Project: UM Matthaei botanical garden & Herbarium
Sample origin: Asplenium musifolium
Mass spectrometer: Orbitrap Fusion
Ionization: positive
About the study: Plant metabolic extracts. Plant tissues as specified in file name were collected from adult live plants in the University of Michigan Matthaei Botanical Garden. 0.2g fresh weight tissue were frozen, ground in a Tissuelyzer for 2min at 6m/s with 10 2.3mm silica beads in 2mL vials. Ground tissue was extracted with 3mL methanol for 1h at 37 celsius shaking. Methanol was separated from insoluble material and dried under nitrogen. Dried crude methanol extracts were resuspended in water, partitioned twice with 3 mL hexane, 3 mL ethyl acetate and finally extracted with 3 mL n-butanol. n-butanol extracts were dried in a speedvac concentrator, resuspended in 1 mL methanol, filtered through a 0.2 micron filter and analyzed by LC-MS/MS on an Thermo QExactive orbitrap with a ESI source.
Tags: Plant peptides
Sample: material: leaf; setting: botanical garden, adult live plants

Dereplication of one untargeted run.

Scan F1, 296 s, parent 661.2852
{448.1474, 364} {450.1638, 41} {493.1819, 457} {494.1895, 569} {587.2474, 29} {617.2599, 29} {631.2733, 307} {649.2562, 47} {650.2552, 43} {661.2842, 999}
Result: No confident match or formula.

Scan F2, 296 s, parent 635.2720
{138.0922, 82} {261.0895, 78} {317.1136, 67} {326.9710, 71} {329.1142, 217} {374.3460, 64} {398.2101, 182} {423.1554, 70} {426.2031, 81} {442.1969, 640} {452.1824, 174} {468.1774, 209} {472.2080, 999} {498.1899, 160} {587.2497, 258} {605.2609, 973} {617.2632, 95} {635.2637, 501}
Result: No annotation.

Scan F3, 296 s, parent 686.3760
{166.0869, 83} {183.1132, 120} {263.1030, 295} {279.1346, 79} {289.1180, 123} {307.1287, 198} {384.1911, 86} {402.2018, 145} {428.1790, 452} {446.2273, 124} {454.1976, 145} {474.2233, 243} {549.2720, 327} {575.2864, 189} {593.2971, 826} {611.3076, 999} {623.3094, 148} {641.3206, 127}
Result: Unassigned.
